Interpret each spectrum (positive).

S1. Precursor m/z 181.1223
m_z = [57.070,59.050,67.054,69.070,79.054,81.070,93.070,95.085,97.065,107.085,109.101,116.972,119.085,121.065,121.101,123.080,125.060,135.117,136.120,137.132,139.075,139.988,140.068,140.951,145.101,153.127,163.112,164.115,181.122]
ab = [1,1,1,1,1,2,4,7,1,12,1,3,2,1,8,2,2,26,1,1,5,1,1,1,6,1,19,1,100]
ion = ["C4H9+","C3H7O+","C5H7+","C5H9+","C6H7+","C6H9+","C7H9+ (C4H8O2 lost)","C7H11+ (C4H6O2 lost)","C6H9O+ (C5H8O lost)","C8H11+ (C3H6O2 lost)","C8H13+ (C3H4O2 lost)","","C9H11+ (C2H6O2 lost)","C8H9O+ (C3H8O lost)","C9H13+ (C2H4O2 lost)","C8H11O+ (C3H6O lost)","C7H9O2+ (C4H8 lost)","C10H15+ (CH2O2 lost)","","C10H17+ (CO2 lost)","C8H11O2+ (C3H6 lost)","","","","C11H13+ (2 H2O lost)","C10H17O+ (CO lost)","C11H15O+ (H2O lost)","","C11H17O2+ (precursor)"]
Result: Neutral formula C11H16O2 ([M+H]+); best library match Dihydroactinidiolide, SMILES CC1(C)CCCC2(C)OC(=O)C=C12. Regioisomers cannot be ruled out by MS2. (Benzofurans). Eluted at 4.4 min.

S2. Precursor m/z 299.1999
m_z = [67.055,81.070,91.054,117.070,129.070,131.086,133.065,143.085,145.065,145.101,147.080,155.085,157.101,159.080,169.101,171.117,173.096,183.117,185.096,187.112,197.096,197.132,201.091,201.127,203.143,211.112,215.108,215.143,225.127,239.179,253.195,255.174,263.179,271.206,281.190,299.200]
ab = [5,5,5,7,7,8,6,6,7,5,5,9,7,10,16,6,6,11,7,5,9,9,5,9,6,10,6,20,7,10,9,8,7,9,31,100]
ion = ["C5H7+","C6H9+","C7H7+","C9H9+","C10H9+","C10H11+","C9H9O+","C11H11+","C10H9O+","C11H13+","C10H11O+","C12H11+","C12H13+","C11H11O+","C13H13+","C13H15+","C12H13O+","C14H15+","C13H13O+","C13H15O+","C14H13O+","C15H17+","C13H13O2+ (C7H14 lost)","C14H17O+ (C6H10O lost)","C14H19O+ (C6H8O lost)","C15H15O+ (C5H12O lost)","","C15H19O+ (C5H8O lost)","C16H17O+ (C4H10O lost)","C18H23+ (C2H4O2 lost)","C19H25+ (CH2O2 lost)","C18H23O+ (C2H4O lost)","C20H23+ (2 H2O lost)","C19H27O+ (CO lost)","C20H25O+ (H2O lost)","C20H27O2+ (precursor)"]
Result: Composition C20H27O2+; not identified further. (p = 1.00). Eluted at 4.5 min.

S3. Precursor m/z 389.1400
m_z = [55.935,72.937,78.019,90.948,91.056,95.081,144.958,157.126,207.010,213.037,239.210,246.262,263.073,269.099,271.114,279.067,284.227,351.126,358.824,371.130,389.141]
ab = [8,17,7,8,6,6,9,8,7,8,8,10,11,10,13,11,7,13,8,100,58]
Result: Unknown. Eluted at 4.5 min.

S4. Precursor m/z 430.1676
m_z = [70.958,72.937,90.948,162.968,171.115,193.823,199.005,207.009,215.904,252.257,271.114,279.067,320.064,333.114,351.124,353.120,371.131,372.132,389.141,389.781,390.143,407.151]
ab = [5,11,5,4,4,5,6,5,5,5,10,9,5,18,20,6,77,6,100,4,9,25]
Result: No annotation. Eluted at 4.5 min.

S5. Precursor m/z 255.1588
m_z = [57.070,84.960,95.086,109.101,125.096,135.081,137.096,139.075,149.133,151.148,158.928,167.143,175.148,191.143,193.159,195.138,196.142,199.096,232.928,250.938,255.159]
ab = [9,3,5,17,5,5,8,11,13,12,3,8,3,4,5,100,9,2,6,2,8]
ion = ["C4H9+","","C7H11+","C8H13+","C8H13O+","C9H11O+","C9H13O+","C8H11O2+","C11H17+","C11H19+","","C11H19O+ (C3H4O3 lost)","","C13H19O+ (CH2O2 + H2O lost)","C13H21O+ (CH2O3 lost)","C12H19O2+ (C2H4O2 lost)","","","","","C14H23O4+ (precursor)"]
Result: Ion C14H23O4+, likely [M+H]+ of C14H22O4; structure open. (p = 0.91). Eluted at 4.8 min.

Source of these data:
Species: Mus musculus
MS platform: Q Exactive
Preparation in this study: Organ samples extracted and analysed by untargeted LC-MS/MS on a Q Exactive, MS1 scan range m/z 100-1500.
Material: lung
Sex: female
Title: ABX 3D Mouse Plates 22-28
